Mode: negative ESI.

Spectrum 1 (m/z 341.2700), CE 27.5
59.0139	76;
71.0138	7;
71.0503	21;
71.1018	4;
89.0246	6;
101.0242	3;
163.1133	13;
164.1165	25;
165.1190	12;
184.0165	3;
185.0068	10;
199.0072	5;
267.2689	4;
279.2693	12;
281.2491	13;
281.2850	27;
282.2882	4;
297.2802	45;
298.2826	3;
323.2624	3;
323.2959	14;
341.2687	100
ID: The ion is C20H37O4-.
Fragment ions: 341.2687 precursor; 297.2802 C19H37O2-; 281.2491 C18H33O2-; 279.2693 C19H35O-; 163.1133 C11H15O-; 89.0246 C3H5O3-; 71.0503 C4H7O-; 71.0138 C3H3O2-; 59.0139 C2H3O2-

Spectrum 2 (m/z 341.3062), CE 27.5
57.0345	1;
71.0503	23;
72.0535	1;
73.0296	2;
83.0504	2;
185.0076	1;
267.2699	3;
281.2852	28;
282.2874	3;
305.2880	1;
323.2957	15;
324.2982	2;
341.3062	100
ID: The ion is C21H41O3-.
Fragment ions: 341.3062 precursor; 323.2957 C21H39O2-; 281.2852 C19H37O-; 267.2699 C18H35O-; 83.0504 C5H7O-; 73.0296 C3H5O2-; 71.0503 C4H7O-

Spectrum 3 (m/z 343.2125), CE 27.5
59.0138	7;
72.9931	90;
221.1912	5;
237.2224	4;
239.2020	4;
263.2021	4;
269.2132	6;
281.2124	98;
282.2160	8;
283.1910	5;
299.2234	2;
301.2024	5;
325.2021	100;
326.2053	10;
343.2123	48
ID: Ion C18H31O6-, likely [M-H]- of C18H32O6; structure open.
Fragment ions: 343.2123 precursor; 325.2021 C18H29O5-; 301.2024 C16H29O5-; 281.2124 C17H29O3-; 269.2132 C16H29O3-; 263.2021 C17H27O2-; 221.1912 C15H25O-; 72.9931 C2HO3-; 59.0138 C2H3O2-

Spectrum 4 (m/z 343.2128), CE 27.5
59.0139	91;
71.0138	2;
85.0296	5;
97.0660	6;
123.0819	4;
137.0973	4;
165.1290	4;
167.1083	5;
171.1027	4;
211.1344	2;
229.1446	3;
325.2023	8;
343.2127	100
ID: Ion C18H31O6-, likely [M-H]- of C18H32O6; structure open.
Fragment ions: 343.2127 precursor; 325.2023 C18H29O5-; 171.1027 C9H15O3-; 167.1083 C10H15O2-; 165.1290 C11H17O-; 123.0819 C8H11O-; 97.0660 C6H9O-; 85.0296 C4H5O2-; 59.0139 C2H3O2-

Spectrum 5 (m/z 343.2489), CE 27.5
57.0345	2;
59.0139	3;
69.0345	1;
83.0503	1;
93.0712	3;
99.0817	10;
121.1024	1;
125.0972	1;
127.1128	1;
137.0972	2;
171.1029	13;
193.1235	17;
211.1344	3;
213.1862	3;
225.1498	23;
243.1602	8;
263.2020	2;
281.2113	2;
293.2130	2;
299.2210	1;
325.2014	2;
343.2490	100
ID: The ion is C19H35O5-. Likely class: Fatty Acyls.
Fragment ions: 343.2490 precursor; 293.2130 C18H29O3-; 263.2020 C17H27O2-; 243.1602 C13H23O4-; 225.1498 C13H21O3-; 213.1862 C13H25O2-; 211.1344 C12H19O3-; 171.1029 C9H15O3-; 137.0972 C9H13O-; 127.1128 C8H15O-; 125.0972 C8H13O-; 121.1024 C9H13-; 99.0817 C6H11O-; 93.0712 C7H9-; 83.0503 C5H7O-; 69.0345 C4H5O-; 59.0139 C2H3O2-; 57.0345 C3H5O-

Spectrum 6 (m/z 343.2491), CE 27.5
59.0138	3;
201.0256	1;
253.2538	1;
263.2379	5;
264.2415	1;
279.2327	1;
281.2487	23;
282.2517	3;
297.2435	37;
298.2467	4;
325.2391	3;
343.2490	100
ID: The ion is C19H35O5-.
Fragment ions: 343.2490 precursor; 325.2391 C19H33O4-; 297.2435 C18H33O3-; 281.2487 C18H33O2-; 263.2379 C18H31O-; 59.0138 C2H3O2-

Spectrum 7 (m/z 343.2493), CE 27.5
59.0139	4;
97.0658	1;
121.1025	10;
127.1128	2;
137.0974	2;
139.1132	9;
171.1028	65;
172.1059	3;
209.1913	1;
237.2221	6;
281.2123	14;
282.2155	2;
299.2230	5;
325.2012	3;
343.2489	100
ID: The ion is C19H35O5-.
Fragment ions: 343.2489 precursor; 299.2230 C17H31O4-; 281.2123 C17H29O3-; 237.2221 C16H29O-; 171.1028 C9H15O3-; 139.1132 C9H15O-; 121.1025 C9H13-; 59.0139 C2H3O2-

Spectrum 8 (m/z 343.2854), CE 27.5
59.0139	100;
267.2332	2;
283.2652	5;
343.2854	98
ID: Ion C20H39O4-, likely [M-H]- of C20H40O4; structure open.
Fragment ions: 343.2854 precursor; 283.2652 C18H35O2-; 59.0139 C2H3O2-

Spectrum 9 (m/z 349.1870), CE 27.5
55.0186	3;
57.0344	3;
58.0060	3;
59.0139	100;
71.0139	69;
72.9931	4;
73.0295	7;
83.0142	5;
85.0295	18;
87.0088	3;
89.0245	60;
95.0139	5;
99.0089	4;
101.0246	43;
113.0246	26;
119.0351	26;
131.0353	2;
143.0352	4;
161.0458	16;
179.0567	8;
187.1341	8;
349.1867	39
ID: Level 3: related to the [M-H]- ion of 2-(6-hydroxy-2,6-dimethylocta-2,7-dienoxy)-6-(hydroxymethyl)oxane-3,4,5-triol, C=CC(C)(O)CCC=C(C)COC1OC(CO)C(O)C(O)C1O, with +H2O (+18.0106 Da). (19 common, 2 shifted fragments) Ion formula C16H29O8-. Probably water added: a hydrated form, or a less dehydrated ion of the same compound; the site is not known.
Fragment ions: 349.1867 precursor; 187.1341 C10H19O3-; 179.0567 C6H11O6-; 161.0458 C6H9O5-; 143.0352 C6H7O4-; 131.0353 C5H7O4-; 119.0351 C4H7O4-; 113.0246 C5H5O3-; 101.0246 C4H5O3-; 99.0089 C4H3O3-; 95.0139 C5H3O2-; 89.0245 C3H5O3-; 87.0088 C3H3O3-; 85.0295 C4H5O2-; 83.0142 C4H3O2-; 73.0295 C3H5O2-; 72.9931 C2HO3-; 71.0139 C3H3O2-; 59.0139 C2H3O2-; 57.0344 C3H5O-; 55.0186 C3H3O-

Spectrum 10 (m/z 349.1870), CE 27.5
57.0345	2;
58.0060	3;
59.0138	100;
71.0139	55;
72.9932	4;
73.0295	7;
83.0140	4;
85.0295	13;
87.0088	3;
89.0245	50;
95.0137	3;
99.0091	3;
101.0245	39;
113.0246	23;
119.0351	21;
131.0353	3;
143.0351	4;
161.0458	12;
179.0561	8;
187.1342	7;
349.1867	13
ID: Level 3: related to the [M-H]- ion of 2-(6-hydroxy-2,6-dimethylocta-2,7-dienoxy)-6-(hydroxymethyl)oxane-3,4,5-triol, C=CC(C)(O)CCC=C(C)COC1OC(CO)C(O)C(O)C1O, with +H2O (+18.0106 Da). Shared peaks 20, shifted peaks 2. Ion formula C16H29O8-. Reads as water added: a hydrated form, or a less dehydrated ion of the same compound.
Fragment ions: 349.1867 precursor; 187.1342 C10H19O3-; 179.0561 C6H11O6-; 161.0458 C6H9O5-; 143.0351 C6H7O4-; 131.0353 C5H7O4-; 119.0351 C4H7O4-; 113.0246 C5H5O3-; 101.0245 C4H5O3-; 99.0091 C4H3O3-; 95.0137 C5H3O2-; 89.0245 C3H5O3-; 87.0088 C3H3O3-; 85.0295 C4H5O2-; 83.0140 C4H3O2-; 73.0295 C3H5O2-; 72.9932 C2HO3-; 71.0139 C3H3O2-; 59.0138 C2H3O2-; 57.0345 C3H5O-

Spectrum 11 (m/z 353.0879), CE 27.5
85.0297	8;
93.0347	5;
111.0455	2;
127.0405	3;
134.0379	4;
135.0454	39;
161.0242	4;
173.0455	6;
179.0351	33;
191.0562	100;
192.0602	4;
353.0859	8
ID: Chlorogenic Acid, C16H18O9, [M-H]-, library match (level 2). SMILES O=C(C=Cc1ccc(O)c(O)c1)OC1CC(O)(C(=O)O)CC(O)C1O.
Fragment ions: 353.0859 precursor; 191.0562 C7H11O6- quinate; 179.0351 C9H7O4- caffeate; 173.0455 C7H9O5- (piece *C1CC(O)(C(=O)O)CC(O)C1O); 161.0242 C9H5O3- (piece *C(=O)C=Cc1ccc(O)c(O)c1); 135.0454 C8H7O2- (piece *C=Cc1ccc(O)c(O)c1); 127.0405 C6H7O3-; 111.0455 C6H7O2-; 93.0347 C6H5O-; 85.0297 C4H5O2-

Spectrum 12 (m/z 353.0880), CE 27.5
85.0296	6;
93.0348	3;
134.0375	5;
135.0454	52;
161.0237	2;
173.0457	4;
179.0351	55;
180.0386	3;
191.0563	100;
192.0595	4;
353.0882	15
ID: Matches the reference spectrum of Chlorogenic Acid. Formula C16H18O9, ion [M-H]-, structure C1(O)(C(=O)O)CC(O)C(O)C(OC(=O)C=Cc2ccc(O)c(O)c2)C1.
Fragment ions: 353.0882 precursor; 191.0563 C7H11O6- quinate; 179.0351 C9H7O4- caffeate; 173.0457 C7H9O5- (piece *C1CC(O)(C(=O)O)CC(O)C1O); 135.0454 C8H7O2- (piece *C=Cc1ccc(O)c(O)c1); 93.0348 C6H5O-; 85.0296 C4H5O2-

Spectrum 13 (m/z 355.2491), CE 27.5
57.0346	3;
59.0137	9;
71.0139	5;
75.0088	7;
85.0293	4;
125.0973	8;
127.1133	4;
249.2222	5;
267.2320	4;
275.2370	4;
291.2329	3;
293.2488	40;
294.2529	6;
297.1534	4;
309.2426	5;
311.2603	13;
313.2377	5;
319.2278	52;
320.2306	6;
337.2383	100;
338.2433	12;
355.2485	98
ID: The ion is C20H35O5-.
Fragment ions: 355.2485 precursor; 337.2383 C20H33O4-; 319.2278 C20H31O3-; 311.2603 C19H35O3-; 293.2488 C19H33O2-; 249.2222 C17H29O-; 125.0973 C8H13O-; 85.0293 C4H5O2-; 75.0088 C2H3O3-; 71.0139 C3H3O2-; 59.0137 C2H3O2-

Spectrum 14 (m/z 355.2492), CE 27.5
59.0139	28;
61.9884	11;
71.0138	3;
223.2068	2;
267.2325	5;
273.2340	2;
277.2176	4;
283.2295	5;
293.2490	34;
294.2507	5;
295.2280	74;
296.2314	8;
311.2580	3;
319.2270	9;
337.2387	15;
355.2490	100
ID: The ion is C20H35O5-.
Fragment ions: 355.2490 precursor; 337.2387 C20H33O4-; 295.2280 C18H31O3-; 293.2490 C19H33O2-; 277.2176 C18H29O2-; 71.0138 C3H3O2-; 59.0139 C2H3O2-

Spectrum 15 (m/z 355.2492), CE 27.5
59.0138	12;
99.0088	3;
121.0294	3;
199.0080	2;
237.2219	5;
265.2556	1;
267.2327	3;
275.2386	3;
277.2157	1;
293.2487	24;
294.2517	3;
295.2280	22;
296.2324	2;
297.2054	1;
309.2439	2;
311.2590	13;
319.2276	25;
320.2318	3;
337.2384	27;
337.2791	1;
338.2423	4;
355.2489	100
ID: The ion is C20H35O5-.
Fragment ions: 355.2489 precursor; 337.2384 C20H33O4-; 319.2276 C20H31O3-; 311.2590 C19H35O3-; 309.2439 C19H33O3-; 295.2280 C18H31O3-; 293.2487 C19H33O2-; 275.2386 C19H31O-; 267.2327 C17H31O2-; 121.0294 C7H5O2-; 99.0088 C4H3O3-; 59.0138 C2H3O2-

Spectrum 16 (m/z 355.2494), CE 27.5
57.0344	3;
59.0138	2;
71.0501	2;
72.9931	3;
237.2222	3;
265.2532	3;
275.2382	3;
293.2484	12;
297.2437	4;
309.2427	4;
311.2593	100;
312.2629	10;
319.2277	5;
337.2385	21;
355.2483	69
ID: The ion is C20H35O5-.
Fragment ions: 355.2483 precursor; 337.2385 C20H33O4-; 319.2277 C20H31O3-; 311.2593 C19H35O3-; 293.2484 C19H33O2-

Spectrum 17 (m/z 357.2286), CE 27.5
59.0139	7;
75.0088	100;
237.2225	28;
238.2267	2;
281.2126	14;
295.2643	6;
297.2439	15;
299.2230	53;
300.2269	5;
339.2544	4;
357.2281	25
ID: Best ion formula, uncertain: C19H33O6-.
Fragment ions: 357.2281 precursor; 299.2230 C17H31O4-; 281.2126 C17H29O3-; 237.2225 C16H29O-; 75.0088 C2H3O3-; 59.0139 C2H3O2-

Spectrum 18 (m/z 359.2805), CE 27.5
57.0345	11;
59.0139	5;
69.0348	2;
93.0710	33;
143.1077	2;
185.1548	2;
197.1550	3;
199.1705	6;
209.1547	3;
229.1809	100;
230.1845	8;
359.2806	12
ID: Ion C20H39O5-, likely [M-H]- of C20H40O5; structure open. Likely class: Prenol lipids.
Fragment ions: 359.2806 precursor; 229.1809 C13H25O3-; 199.1705 C12H23O2-; 93.0710 C7H9-; 59.0139 C2H3O2-; 57.0345 C3H5O-

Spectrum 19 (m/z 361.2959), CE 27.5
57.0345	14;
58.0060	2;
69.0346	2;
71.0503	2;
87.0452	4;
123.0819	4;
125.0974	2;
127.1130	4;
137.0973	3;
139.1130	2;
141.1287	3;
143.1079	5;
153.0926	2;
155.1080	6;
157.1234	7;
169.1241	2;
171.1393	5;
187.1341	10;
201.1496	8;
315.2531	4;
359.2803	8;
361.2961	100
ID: Ion C20H41O5-, likely [M-H]- of C20H42O5; structure open.
Fragment ions: 361.2961 precursor; 201.1496 C11H21O3-; 187.1341 C10H19O3-; 171.1393 C10H19O2-; 169.1241 C10H17O2-; 157.1234 C9H17O2-; 155.1080 C9H15O2-; 153.0926 C9H13O2-; 143.1079 C8H15O2-; 141.1287 C9H17O-; 139.1130 C9H15O-; 137.0973 C9H13O-; 127.1130 C8H15O-; 125.0974 C8H13O-; 123.0819 C8H11O-; 87.0452 C4H7O2-; 71.0503 C4H7O-; 69.0346 C4H5O-; 57.0345 C3H5O-

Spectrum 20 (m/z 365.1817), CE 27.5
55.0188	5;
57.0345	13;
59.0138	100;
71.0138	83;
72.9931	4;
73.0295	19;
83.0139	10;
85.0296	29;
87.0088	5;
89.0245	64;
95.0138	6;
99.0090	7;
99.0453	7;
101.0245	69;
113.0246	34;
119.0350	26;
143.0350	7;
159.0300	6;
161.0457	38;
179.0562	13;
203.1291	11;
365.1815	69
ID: The ion is C16H29O9-. Likely class: Fatty Acyls.
Fragment ions: 365.1815 precursor; 203.1291 C10H19O4-; 179.0562 C6H11O6-; 161.0457 C6H9O5-; 159.0300 C6H7O5-; 143.0350 C6H7O4-; 119.0350 C4H7O4-; 113.0246 C5H5O3-; 101.0245 C4H5O3-; 99.0453 C5H7O2-; 99.0090 C4H3O3-; 95.0138 C5H3O2-; 89.0245 C3H5O3-; 87.0088 C3H3O3-; 85.0296 C4H5O2-; 83.0139 C4H3O2-; 73.0295 C3H5O2-; 72.9931 C2HO3-; 71.0138 C3H3O2-; 59.0138 C2H3O2-; 57.0345 C3H5O-; 55.0188 C3H3O-

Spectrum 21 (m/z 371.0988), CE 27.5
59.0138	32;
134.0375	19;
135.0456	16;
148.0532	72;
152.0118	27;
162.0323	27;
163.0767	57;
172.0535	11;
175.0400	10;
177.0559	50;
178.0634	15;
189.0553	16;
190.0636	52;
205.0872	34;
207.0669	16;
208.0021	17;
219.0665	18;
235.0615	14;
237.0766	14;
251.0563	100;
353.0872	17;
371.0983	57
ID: Ion C16H19O10-, likely [M-H]- of C16H20O10; structure open.
Fragment ions: 371.0983 precursor; 251.0563 C12H11O6-; 237.0766 C12H13O5-; 235.0615 C12H11O5-; 219.0665 C12H11O4-; 207.0669 C11H11O4-; 205.0872 C12H13O3-; 190.0636 C11H10O3-•; 189.0553 C11H9O3-; 178.0634 C10H10O3-•; 177.0559 C10H9O3-; 175.0400 C10H7O3-; 172.0535 C11H8O2-•; 163.0767 C10H11O2-; 162.0323 C9H6O3-•; 152.0118 C7H4O4-•; 148.0532 C9H8O2-•; 135.0456 C8H7O2-; 134.0375 C8H6O2-•; 59.0138 C2H3O2-

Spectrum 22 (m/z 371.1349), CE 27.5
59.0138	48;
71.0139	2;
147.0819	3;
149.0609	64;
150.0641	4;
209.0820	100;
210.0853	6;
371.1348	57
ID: Ion C17H23O9-, likely [M-H]- of C17H24O9; structure open.
Chance of each structure for C17H24O9 [M-H]-: O=C(O)CC(O)CCc1ccc(OC2OC(CO)C(O)C(O)C2O)cc1 (in silico) (13%); other (87%)
Fragment ions: 371.1348 precursor; 209.0820 C11H13O4-; 149.0609 C9H9O2-; 59.0138 C2H3O2-

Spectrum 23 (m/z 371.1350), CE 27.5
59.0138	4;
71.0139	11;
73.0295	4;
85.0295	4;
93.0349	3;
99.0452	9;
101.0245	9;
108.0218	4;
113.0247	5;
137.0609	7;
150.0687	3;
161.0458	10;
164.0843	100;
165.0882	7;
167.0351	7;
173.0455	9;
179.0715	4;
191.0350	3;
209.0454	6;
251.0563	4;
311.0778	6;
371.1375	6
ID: Ion C17H23O9-, likely [M-H]- of C17H24O9; structure open.
Fragment ions: 371.1375 precursor; 311.0778 C14H15O8-; 251.0563 C12H11O6-; 209.0454 C10H9O5-; 173.0455 C7H9O5-; 167.0351 C8H7O4-; 164.0843 C10H12O2-•; 161.0458 C6H9O5-; 137.0609 C8H9O2-; 113.0247 C5H5O3-; 101.0245 C4H5O3-; 99.0452 C5H7O2-; 73.0295 C3H5O2-; 71.0139 C3H3O2-

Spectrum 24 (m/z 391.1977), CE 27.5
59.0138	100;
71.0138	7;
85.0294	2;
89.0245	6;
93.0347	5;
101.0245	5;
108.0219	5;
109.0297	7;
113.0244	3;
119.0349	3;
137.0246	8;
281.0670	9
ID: The ion is C18H31O9-.
Fragment ions: 137.0246 C7H5O3-; 109.0297 C6H5O2-; 101.0245 C4H5O3-; 93.0347 C6H5O-; 89.0245 C3H5O3-; 71.0138 C3H3O2-; 59.0138 C2H3O2-

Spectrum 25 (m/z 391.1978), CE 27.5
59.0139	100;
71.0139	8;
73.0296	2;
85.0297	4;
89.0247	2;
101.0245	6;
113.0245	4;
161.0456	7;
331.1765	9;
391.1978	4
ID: The ion is C18H31O9-.
Fragment ions: 391.1978 precursor; 331.1765 C16H27O7-; 161.0456 C6H9O5-; 101.0245 C4H5O3-; 85.0297 C4H5O2-; 71.0139 C3H3O2-; 59.0139 C2H3O2-

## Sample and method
Study organism: Ilex latifolia
Acquired on: Q Exactive
Project: Reference metabolome of Ilex latifolia, several tissues, redundant spectra removed
